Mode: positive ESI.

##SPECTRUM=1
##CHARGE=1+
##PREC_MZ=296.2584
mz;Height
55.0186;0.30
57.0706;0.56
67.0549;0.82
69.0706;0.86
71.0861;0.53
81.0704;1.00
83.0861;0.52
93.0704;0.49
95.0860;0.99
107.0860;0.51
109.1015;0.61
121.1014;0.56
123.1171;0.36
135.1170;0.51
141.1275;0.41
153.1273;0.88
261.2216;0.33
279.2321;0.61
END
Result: Ion formula C18H34NO2+; adduct and structure open. Observed at 696 s.
Peaks:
- 279.2321 C18H31O2+ loss of NH3
- 261.2216 C18H29O+ loss of H2O + NH3
- 153.1273 C10H17O+
- 141.1275 C9H17O+
- 135.1170 C10H15+
- 123.1171 C9H15+
- 121.1014 C9H13+
- 109.1015 C8H13+
- 107.0860 C8H11+
- 95.0860 C7H11+
- 93.0704 C7H9+
- 83.0861 C6H11+
- 81.0704 C6H9+
- 71.0861 C5H11+
- 69.0706 C5H9+
- 67.0549 C5H7+
- 57.0706 C4H9+
- 55.0186 C3H3O+

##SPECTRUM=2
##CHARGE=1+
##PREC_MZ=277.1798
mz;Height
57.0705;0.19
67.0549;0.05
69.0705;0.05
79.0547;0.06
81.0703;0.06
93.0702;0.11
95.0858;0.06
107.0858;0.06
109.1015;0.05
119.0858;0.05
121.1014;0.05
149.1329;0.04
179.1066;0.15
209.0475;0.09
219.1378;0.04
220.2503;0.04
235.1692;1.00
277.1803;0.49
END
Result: Ion formula C17H25O3+; adduct and structure open. Observed at 708 s.
Peaks:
- 277.1803 C17H25O3+ (precursor)
- 235.1692 C15H23O2+ loss of C2H2O
- 179.1066 C11H15O2+ loss of C6H10O
- 121.1014 C9H13+
- 119.0858 C9H11+
- 109.1015 C8H13+
- 107.0858 C8H11+
- 95.0858 C7H11+
- 93.0702 C7H9+
- 81.0703 C6H9+
- 79.0547 C6H7+
- 69.0705 C5H9+
- 67.0549 C5H7+
- 57.0705 C4H9+

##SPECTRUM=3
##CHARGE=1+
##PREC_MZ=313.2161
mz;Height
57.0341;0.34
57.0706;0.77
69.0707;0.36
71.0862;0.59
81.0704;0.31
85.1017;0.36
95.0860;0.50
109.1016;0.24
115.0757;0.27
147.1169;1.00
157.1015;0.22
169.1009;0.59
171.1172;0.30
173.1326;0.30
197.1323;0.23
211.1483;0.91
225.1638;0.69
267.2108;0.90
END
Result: Ion formula C21H29O2+; adduct and structure open. Observed at 730 s.
Peaks:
- 267.2108 C20H27+ loss of CH2O2
- 225.1638 C17H21+ loss of C4H8O2
- 211.1483 C16H19+
- 197.1323 C15H17+
- 173.1326 C13H17+
- 171.1172 C13H15+
- 169.1009 C13H13+
- 157.1015 C12H13+
- 147.1169 C11H15+
- 115.0757 C6H11O2+
- 109.1016 C8H13+
- 95.0860 C7H11+
- 85.1017 C6H13+
- 81.0704 C6H9+
- 71.0862 C5H11+
- 69.0707 C5H9+
- 57.0706 C4H9+
- 57.0341 C3H5O+

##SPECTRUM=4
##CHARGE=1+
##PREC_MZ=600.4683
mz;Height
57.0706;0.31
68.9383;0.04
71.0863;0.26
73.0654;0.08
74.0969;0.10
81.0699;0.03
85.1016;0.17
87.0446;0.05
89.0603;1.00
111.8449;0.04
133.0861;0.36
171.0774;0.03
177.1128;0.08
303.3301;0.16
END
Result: Ion formula C30H66NO10+; adduct and structure open. Likely class: Organooxygen compounds. Observed at 724 s.
Peaks:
- 177.1128 C8H17O4+
- 133.0861 C6H13O3+
- 89.0603 C4H9O2+
- 87.0446 C4H7O2+
- 85.1016 C6H13+
- 73.0654 C4H9O+
- 71.0863 C5H11+
- 57.0706 C4H9+

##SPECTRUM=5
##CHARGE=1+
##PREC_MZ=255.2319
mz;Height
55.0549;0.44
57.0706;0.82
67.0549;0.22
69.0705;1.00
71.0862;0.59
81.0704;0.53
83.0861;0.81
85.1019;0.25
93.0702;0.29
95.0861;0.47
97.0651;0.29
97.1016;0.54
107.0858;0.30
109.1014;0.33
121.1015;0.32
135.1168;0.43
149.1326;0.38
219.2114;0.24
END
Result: Ion formula C16H31O2+; adduct and structure open. Observed at 688 s.
Peaks:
- 219.2114 C16H27+ loss of 2 H2O
- 135.1168 C10H15+
- 121.1015 C9H13+
- 109.1014 C8H13+
- 107.0858 C8H11+
- 97.1016 C7H13+
- 97.0651 C6H9O+
- 95.0861 C7H11+
- 93.0702 C7H9+
- 85.1019 C6H13+
- 83.0861 C6H11+
- 81.0704 C6H9+
- 71.0862 C5H11+
- 69.0705 C5H9+
- 67.0549 C5H7+
- 57.0706 C4H9+
- 55.0549 C4H7+

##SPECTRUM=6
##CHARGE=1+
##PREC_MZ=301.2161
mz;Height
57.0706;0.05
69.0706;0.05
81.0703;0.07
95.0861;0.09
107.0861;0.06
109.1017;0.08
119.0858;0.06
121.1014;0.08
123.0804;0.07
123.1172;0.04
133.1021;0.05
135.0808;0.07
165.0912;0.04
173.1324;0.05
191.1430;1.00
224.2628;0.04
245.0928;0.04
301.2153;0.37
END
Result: Ion formula C20H29O2+; adduct and structure open. Observed at 713 s.
Peaks:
- 301.2153 C20H29O2+ (precursor)
- 191.1430 C13H19O+
- 173.1324 C13H17+
- 135.0808 C9H11O+
- 133.1021 C10H13+
- 123.0804 C8H11O+
- 121.1014 C9H13+
- 119.0858 C9H11+
- 109.1017 C8H13+
- 107.0861 C8H11+
- 95.0861 C7H11+
- 81.0703 C6H9+
- 69.0706 C5H9+
- 57.0706 C4H9+

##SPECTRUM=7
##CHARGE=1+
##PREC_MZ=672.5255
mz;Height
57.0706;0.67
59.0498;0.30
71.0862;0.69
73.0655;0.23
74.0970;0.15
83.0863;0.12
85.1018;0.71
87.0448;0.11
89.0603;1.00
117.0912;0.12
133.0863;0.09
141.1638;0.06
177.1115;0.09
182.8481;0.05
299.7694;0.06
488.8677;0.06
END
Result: Ion C34H74NO11+, likely [M+NH4]+ of C34H70O11; structure open. Observed at 735 s.
Chance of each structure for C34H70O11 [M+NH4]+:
- CCCCCCCCCCOCC(C)OCC(C)OCC(C)OCC(C)OCCOCCOCCOCCOCCOCCO (in silico), p=0.04
- CCCCCCCCCCCOCC(C)OCC(C)OCC(C)OCCOCCOCCOCCOCCOCCOCCO, p=0.03
- CCCCCCCCCCCCCCOCCOCCOCCOCCOCCOCCOCCOCCOCCOCCO, p=0.03
- CCCCCCCCCCCCOCC(C)OCC(C)OCCOCCOCCOCCOCCOCCOCCOCCO (in silico), p=0.03
- other, p=0.87
Peaks:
- 141.1638 C10H21+
- 133.0863 C6H13O3+
- 117.0912 C6H13O2+
- 89.0603 C4H9O2+
- 87.0448 C4H7O2+
- 85.1018 C6H13+
- 83.0863 C6H11+
- 73.0655 C4H9O+
- 71.0862 C5H11+
- 59.0498 C3H7O+
- 57.0706 C4H9+

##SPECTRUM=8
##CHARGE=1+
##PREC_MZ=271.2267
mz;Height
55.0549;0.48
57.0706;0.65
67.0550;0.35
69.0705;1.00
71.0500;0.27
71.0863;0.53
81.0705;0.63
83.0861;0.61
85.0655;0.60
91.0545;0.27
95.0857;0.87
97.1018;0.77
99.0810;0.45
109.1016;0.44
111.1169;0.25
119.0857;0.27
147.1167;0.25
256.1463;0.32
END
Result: Ion formula C16H31O3+; adduct and structure open. Observed at 701 s.
Peaks:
- 147.1167 C11H15+
- 119.0857 C9H11+
- 111.1169 C8H15+
- 109.1016 C8H13+
- 99.0810 C6H11O+
- 97.1018 C7H13+
- 95.0857 C7H11+
- 91.0545 C7H7+
- 85.0655 C5H9O+
- 83.0861 C6H11+
- 81.0705 C6H9+
- 71.0863 C5H11+
- 71.0500 C4H7O+
- 69.0705 C5H9+
- 67.0550 C5H7+
- 57.0706 C4H9+
- 55.0549 C4H7+

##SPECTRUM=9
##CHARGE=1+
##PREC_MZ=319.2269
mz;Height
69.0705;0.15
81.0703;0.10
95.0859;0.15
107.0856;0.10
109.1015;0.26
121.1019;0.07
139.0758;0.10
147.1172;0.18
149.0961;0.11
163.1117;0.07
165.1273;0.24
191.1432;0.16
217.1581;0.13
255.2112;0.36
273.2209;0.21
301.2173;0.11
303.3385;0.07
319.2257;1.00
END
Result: Ion C20H31O3+, likely [M+H]+ of C20H30O3; structure open. Likely class: Prenol lipids. Observed at 703 s.
Peaks:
- 319.2257 C20H31O3+ (precursor)
- 301.2173 C20H29O2+ loss of H2O
- 255.2112 C19H27+ loss of CH2O2 + H2O
- 191.1432 C13H19O+
- 165.1273 C11H17O+
- 163.1117 C11H15O+
- 149.0961 C10H13O+
- 147.1172 C11H15+
- 139.0758 C8H11O2+
- 121.1019 C9H13+
- 109.1015 C8H13+
- 107.0856 C8H11+
- 95.0859 C7H11+
- 81.0703 C6H9+
- 69.0705 C5H9+

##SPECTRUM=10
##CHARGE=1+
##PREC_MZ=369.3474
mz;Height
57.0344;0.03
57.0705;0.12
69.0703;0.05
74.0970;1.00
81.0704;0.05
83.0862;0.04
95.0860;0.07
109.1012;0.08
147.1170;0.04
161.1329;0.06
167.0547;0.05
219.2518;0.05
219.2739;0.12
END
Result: Ion formula C22H45N2O2+; adduct and structure open. Observed at 703 s.
Peaks:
- 161.1329 C12H17+
- 109.1012 C8H13+
- 95.0860 C7H11+
- 83.0862 C6H11+
- 81.0704 C6H9+
- 74.0970 C4H12N+
- 69.0703 C5H9+
- 57.0705 C4H9+

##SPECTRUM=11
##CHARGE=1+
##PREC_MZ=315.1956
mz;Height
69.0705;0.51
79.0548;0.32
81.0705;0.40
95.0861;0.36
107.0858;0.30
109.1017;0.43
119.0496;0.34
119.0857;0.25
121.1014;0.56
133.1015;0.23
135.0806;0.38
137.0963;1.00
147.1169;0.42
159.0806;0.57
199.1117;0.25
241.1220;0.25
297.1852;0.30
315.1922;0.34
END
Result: Level 2: 4-Oxoretinoic acid | C20H26O3 | [M+H]+ | CC(C=CC1=C(C)C(=O)CCC1(C)C)=CC=CC(C)=CC(=O)O. Observed at 679 s.
Peaks:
- 297.1852 C20H25O2+ loss of H2O
- 241.1220 C16H17O2+ loss of C4H10O
- 199.1117 C14H15O+
- 159.0806 C11H11O+
- 147.1169 C11H15+
- 137.0963 C9H13O+
- 135.0806 C9H11O+
- 133.1015 C10H13+
- 121.1014 C9H13+
- 119.0496 C8H7O+
- 109.1017 C8H13+
- 95.0861 C7H11+
- 81.0705 C6H9+
- 79.0548 C6H7+
- 69.0705 C5H9+

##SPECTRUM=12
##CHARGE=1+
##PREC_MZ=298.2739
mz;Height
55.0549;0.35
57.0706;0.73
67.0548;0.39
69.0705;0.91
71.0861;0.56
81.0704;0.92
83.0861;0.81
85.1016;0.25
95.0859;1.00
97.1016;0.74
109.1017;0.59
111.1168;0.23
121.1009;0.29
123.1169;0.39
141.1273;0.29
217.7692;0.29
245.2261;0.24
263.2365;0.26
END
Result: Ion formula C18H36NO2+; adduct and structure open. Observed at 707 s.
Peaks:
- 245.2261 C18H29+ loss of 2 H2O + NH3
- 141.1273 C9H17O+
- 123.1169 C9H15+
- 121.1009 C9H13+
- 111.1168 C8H15+
- 109.1017 C8H13+
- 97.1016 C7H13+
- 95.0859 C7H11+
- 85.1016 C6H13+
- 83.0861 C6H11+
- 81.0704 C6H9+
- 71.0861 C5H11+
- 69.0705 C5H9+
- 67.0548 C5H7+
- 57.0706 C4H9+
- 55.0549 C4H7+

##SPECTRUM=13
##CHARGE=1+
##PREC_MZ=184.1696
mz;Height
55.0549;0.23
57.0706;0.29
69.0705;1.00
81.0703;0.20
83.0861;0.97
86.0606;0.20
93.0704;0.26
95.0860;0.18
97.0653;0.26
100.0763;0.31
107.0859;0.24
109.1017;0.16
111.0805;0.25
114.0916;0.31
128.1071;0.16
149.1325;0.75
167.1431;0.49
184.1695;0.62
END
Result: Ion formula C11H22NO+; adduct and structure open. Observed at 734 s.
Chance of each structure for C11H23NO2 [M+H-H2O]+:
- 3-hydroxyundecanamide, CCCCCCCCC(O)CC(N)=O, p=0.23
- other, p=0.77
Peaks:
- 184.1695 C11H22NO+ (precursor)
- 167.1431 C11H19O+ loss of NH3
- 149.1325 C11H17+ loss of H2O + NH3
- 128.1071 C7H14NO+ loss of C4H8
- 114.0916 C6H12NO+ loss of C5H10
- 111.0805 C7H11O+ loss of C4H11N
- 109.1017 C8H13+ loss of C3H9NO
- 107.0859 C8H11+ loss of C3H11NO
- 100.0763 C5H10NO+ loss of C6H12
- 97.0653 C6H9O+ loss of C5H13N
- 95.0860 C7H11+ loss of C4H11NO
- 93.0704 C7H9+ loss of C4H13NO
- 86.0606 C4H8NO+ loss of C7H14
- 83.0861 C6H11+
- 81.0703 C6H9+
- 69.0705 C5H9+
- 57.0706 C4H9+
- 55.0549 C4H7+

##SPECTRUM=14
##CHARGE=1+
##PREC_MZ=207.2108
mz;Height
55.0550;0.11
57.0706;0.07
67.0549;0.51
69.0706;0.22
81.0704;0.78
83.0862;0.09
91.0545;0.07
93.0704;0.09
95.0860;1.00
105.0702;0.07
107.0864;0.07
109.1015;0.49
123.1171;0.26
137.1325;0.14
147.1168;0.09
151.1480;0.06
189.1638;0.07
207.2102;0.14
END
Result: Ion formula C15H27+; adduct and structure open. Observed at 685 s.
Peaks:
- 207.2102 C15H27+ (precursor)
- 151.1480 C11H19+ loss of C4H8
- 137.1325 C10H17+ loss of C5H10
- 123.1171 C9H15+ loss of C6H12
- 109.1015 C8H13+ loss of C7H14
- 107.0864 C8H11+
- 95.0860 C7H11+
- 93.0704 C7H9+
- 83.0862 C6H11+
- 81.0704 C6H9+
- 69.0706 C5H9+
- 67.0549 C5H7+
- 57.0706 C4H9+
- 55.0550 C4H7+

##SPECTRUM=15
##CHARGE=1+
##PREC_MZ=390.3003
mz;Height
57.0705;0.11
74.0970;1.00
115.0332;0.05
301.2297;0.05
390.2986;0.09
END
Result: Ion formula C24H40NO3+; adduct and structure open. Observed at 682 s.
Peaks:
- 390.2986 C24H40NO3+ (precursor)
- 74.0970 C4H12N+
- 57.0705 C4H9+

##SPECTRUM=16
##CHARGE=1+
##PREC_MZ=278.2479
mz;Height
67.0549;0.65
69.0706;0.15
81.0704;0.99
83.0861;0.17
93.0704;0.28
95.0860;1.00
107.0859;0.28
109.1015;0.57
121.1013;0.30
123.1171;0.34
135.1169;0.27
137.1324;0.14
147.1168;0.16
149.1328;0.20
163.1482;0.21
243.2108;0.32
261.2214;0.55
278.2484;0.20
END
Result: Ion formula C18H32NO+; adduct and structure open. Observed at 725 s.
Peaks:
- 278.2484 C18H32NO+ (precursor)
- 261.2214 C18H29O+ loss of NH3
- 243.2108 C18H27+ loss of H2O + NH3
- 163.1482 C12H19+
- 149.1328 C11H17+
- 147.1168 C11H15+
- 137.1324 C10H17+
- 135.1169 C10H15+
- 123.1171 C9H15+
- 121.1013 C9H13+
- 109.1015 C8H13+
- 107.0859 C8H11+
- 95.0860 C7H11+
- 93.0704 C7H9+
- 83.0861 C6H11+
- 81.0704 C6H9+
- 69.0706 C5H9+
- 67.0549 C5H7+

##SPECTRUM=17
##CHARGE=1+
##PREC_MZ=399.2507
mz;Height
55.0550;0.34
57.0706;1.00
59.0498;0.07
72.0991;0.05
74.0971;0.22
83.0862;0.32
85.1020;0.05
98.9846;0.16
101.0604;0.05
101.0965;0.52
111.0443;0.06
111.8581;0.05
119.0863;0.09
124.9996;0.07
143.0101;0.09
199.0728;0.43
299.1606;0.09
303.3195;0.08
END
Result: Tri(butoxyethyl)phosphate, C18H39O7P, [M+H]+, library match (level 2). SMILES C(CC)COCCOP(=O)(OCCOCCCC)OCCOCCCC. Observed at 706 s.
Peaks:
- 199.0728 C6H16O5P+
- 143.0101 C2H8O5P+
- 124.9996 C2H6O4P+
- 101.0965 C6H13O+
- 98.9846 H4O4P+
- 83.0862 C6H11+
- 59.0498 C3H7O+
- 57.0706 C4H9+
- 55.0550 C4H7+

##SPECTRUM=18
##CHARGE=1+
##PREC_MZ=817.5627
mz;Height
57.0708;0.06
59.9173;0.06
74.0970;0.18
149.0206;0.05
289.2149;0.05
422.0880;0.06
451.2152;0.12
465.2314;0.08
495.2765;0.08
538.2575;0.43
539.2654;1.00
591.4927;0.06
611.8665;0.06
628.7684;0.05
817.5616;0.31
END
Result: No confident match or formula. Observed at 724 s.

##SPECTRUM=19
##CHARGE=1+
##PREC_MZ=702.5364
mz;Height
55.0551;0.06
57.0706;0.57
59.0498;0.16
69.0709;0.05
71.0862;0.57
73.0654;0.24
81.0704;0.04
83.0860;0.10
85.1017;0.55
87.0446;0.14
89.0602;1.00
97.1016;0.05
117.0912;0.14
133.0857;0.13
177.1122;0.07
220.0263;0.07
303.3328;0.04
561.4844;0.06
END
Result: Ion C35H76NO12+, likely [M+NH4]+ of C35H72O12; structure open. Observed at 719 s.
Chance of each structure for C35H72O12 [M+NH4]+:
- CCCCCCCCCCCCCOCCOCCOCCOCCOCCOCCOCCOCCOCCOCCOCCO, p=0.30
- CC(C)CCCCCCCCCCOCCOCCOCCOCCOCCOCCOCCOCCOCCOCCOCCO, p=0.08
- other, p=0.62
Peaks:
- 177.1122 C8H17O4+
- 133.0857 C6H13O3+
- 117.0912 C6H13O2+
- 97.1016 C7H13+
- 89.0602 C4H9O2+
- 87.0446 C4H7O2+
- 85.1017 C6H13+
- 83.0860 C6H11+
- 81.0704 C6H9+
- 73.0654 C4H9O+
- 71.0862 C5H11+
- 69.0709 C5H9+
- 59.0498 C3H7O+
- 57.0706 C4H9+
- 55.0551 C4H7+

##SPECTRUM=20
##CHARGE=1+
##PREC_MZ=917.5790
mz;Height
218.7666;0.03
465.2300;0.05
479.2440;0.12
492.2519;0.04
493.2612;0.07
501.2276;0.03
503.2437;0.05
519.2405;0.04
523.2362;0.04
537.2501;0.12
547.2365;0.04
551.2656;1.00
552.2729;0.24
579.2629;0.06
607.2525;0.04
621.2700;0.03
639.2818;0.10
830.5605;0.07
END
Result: No annotation. Observed at 726 s.

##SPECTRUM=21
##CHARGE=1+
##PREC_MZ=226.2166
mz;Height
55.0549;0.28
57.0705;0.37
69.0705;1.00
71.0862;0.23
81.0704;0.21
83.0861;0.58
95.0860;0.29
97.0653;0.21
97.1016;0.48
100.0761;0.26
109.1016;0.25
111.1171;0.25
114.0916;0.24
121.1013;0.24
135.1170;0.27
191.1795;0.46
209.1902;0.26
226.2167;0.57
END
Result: Ion formula C14H28NO+; adduct and structure open. Observed at 695 s.
Peaks:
- 226.2167 C14H28NO+ (precursor)
- 209.1902 C14H25O+ loss of NH3
- 191.1795 C14H23+ loss of H2O + NH3
- 121.1013 C9H13+
- 114.0916 C6H12NO+
- 111.1171 C8H15+
- 109.1016 C8H13+
- 100.0761 C5H10NO+
- 97.1016 C7H13+
- 97.0653 C6H9O+
- 95.0860 C7H11+
- 83.0861 C6H11+
- 81.0704 C6H9+
- 71.0862 C5H11+
- 69.0705 C5H9+
- 57.0705 C4H9+
- 55.0549 C4H7+

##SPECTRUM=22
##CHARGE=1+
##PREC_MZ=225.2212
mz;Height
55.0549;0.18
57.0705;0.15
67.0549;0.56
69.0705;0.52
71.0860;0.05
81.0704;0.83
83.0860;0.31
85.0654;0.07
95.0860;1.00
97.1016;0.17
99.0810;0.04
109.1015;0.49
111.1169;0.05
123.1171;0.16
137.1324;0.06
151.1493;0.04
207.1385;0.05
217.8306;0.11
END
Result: Ion formula C15H29O+; adduct and structure open. Observed at 683 s.
Chance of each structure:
- Cyclopentadecanone, O=C1CCCCCCCCCCCCCC1 as [M+H]+, p=0.11
- 15-hydroxypentadecan-2-one, CC(=O)CCCCCCCCCCCCCO as [M+H-H2O]+, p=0.08
- 13-hydroxypentadecan-2-one, CCC(O)CCCCCCCCCCC(C)=O as [M+H-H2O]+, p=0.05
- other, p=0.76
Peaks:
- 137.1324 C10H17+ loss of C5H12O
- 123.1171 C9H15+
- 111.1169 C8H15+
- 109.1015 C8H13+
- 99.0810 C6H11O+
- 97.1016 C7H13+
- 95.0860 C7H11+
- 85.0654 C5H9O+
- 83.0860 C6H11+
- 81.0704 C6H9+
- 71.0860 C5H11+
- 69.0705 C5H9+
- 67.0549 C5H7+
- 57.0705 C4H9+
- 55.0549 C4H7+

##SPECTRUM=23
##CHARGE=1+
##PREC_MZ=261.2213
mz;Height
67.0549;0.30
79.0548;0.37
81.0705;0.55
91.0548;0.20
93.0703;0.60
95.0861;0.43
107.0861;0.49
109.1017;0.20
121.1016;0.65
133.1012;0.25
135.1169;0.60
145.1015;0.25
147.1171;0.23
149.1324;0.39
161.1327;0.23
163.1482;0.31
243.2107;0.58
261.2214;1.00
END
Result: Ion formula C18H29O+; adduct and structure open. Observed at 724 s.
Peaks:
- 261.2214 C18H29O+ (precursor)
- 243.2107 C18H27+ loss of H2O
- 163.1482 C12H19+ loss of C6H10O
- 161.1327 C12H17+
- 149.1324 C11H17+
- 147.1171 C11H15+
- 145.1015 C11H13+
- 135.1169 C10H15+
- 133.1012 C10H13+
- 121.1016 C9H13+
- 109.1017 C8H13+
- 107.0861 C8H11+
- 95.0861 C7H11+
- 93.0703 C7H9+
- 91.0548 C7H7+
- 81.0705 C6H9+
- 79.0548 C6H7+
- 67.0549 C5H7+

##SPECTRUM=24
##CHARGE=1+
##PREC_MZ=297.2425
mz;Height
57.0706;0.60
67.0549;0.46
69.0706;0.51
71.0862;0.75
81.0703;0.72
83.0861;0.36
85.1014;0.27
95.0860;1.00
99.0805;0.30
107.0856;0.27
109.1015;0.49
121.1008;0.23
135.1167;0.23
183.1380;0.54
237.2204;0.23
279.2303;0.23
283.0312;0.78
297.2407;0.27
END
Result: Ion formula C18H33O3+; adduct and structure open. Observed at 717 s.
Peaks:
- 297.2407 C18H33O3+ (precursor)
- 183.1380 C11H19O2+
- 135.1167 C10H15+
- 121.1008 C9H13+
- 109.1015 C8H13+
- 107.0856 C8H11+
- 99.0805 C6H11O+
- 95.0860 C7H11+
- 85.1014 C6H13+
- 83.0861 C6H11+
- 81.0703 C6H9+
- 71.0862 C5H11+
- 69.0706 C5H9+
- 67.0549 C5H7+
- 57.0706 C4H9+

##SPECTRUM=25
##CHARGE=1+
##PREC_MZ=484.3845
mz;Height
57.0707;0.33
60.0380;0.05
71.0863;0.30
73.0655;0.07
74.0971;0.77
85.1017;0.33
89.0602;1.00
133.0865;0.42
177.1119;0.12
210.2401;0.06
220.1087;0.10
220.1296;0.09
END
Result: Ion formula C24H54NO8+; adduct and structure open. Observed at 692 s.
Peaks:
- 177.1119 C8H17O4+
- 133.0865 C6H13O3+
- 89.0602 C4H9O2+
- 85.1017 C6H13+
- 73.0655 C4H9O+
- 71.0863 C5H11+
- 57.0707 C4H9+

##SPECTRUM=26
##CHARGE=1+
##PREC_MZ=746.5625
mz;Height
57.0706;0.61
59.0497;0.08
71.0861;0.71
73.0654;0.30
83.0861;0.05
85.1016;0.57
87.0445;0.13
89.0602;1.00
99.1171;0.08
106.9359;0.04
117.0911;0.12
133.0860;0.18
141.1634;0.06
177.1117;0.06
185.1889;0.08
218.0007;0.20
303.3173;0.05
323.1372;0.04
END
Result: Ion C37H80NO13+, likely [M+NH4]+ of C37H76O13; structure open. Observed at 717 s.
Chance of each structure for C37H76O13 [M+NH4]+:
- CCCCCCCCCCCCCOCCOCCOCCOCCOCCOCCOCCOCCOCCOCCOCCOCCO, p=0.30
- CC(C)CCCCCCCCCCOCCOCCOCCOCCOCCOCCOCCOCCOCCOCCOCCOCCO, p=0.06
- other, p=0.64
Peaks:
- 177.1117 C8H17O4+
- 141.1634 C10H21+
- 133.0860 C6H13O3+
- 117.0911 C6H13O2+
- 99.1171 C7H15+
- 89.0602 C4H9O2+
- 87.0445 C4H7O2+
- 85.1016 C6H13+
- 83.0861 C6H11+
- 73.0654 C4H9O+
- 71.0861 C5H11+
- 59.0497 C3H7O+
- 57.0706 C4H9+

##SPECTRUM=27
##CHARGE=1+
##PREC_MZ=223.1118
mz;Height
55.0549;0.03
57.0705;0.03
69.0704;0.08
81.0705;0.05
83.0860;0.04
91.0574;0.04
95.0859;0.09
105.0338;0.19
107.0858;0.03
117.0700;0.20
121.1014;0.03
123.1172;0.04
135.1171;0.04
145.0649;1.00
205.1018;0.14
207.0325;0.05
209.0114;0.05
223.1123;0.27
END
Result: Ion formula C16H15O+; adduct and structure open. Observed at 680 s.
Peaks:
- 223.1123 C16H15O+ (precursor)
- 205.1018 C16H13+ loss of H2O
- 145.0649 C10H9O+ loss of C6H6
- 117.0700 C9H9+
- 105.0338 C7H5O+
- 81.0705 C6H9+
- 69.0704 C5H9+

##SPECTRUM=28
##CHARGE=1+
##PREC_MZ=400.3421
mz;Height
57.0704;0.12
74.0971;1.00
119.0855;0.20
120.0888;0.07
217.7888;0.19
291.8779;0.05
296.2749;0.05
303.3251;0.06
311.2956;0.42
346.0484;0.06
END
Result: Ion formula C23H46NO4+; adduct and structure open. Observed at 695 s.
Peaks:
- 311.2956 C20H39O2+ loss of C3H7NO2
- 119.0855 C9H11+
- 74.0971 C4H12N+
- 57.0704 C4H9+

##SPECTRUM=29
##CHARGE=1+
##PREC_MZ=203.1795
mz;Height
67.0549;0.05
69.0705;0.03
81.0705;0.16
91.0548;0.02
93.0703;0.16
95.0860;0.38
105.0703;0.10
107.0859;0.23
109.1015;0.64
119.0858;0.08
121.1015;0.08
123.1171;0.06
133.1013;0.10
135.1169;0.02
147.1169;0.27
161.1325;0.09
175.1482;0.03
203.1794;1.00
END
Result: Ion formula C15H23+; adduct and structure open. Observed at 699 s.
Peaks:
- 203.1794 C15H23+ (precursor)
- 175.1482 C13H19+ loss of C2H4
- 161.1325 C12H17+ loss of C3H6
- 147.1169 C11H15+ loss of C4H8
- 133.1013 C10H13+ loss of C5H10
- 123.1171 C9H15+ loss of C6H8
- 121.1015 C9H13+ loss of C6H10
- 119.0858 C9H11+ loss of C6H12
- 109.1015 C8H13+ loss of C7H10
- 107.0859 C8H11+ loss of C7H12
- 105.0703 C8H9+ loss of C7H14
- 95.0860 C7H11+
- 93.0703 C7H9+
- 81.0705 C6H9+
- 69.0705 C5H9+
- 67.0549 C5H7+

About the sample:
Species: Tolypothrix tenuis SAG 94.79
MS platform: Q Exactive HF
Sample metadata: material: culture supernatant; setting: shaking flask culture; extract: solid phase extraction
Dataset: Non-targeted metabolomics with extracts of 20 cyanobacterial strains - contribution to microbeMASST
Keywords: Cyanobacteria, Non-targeted metabolomics
Accession: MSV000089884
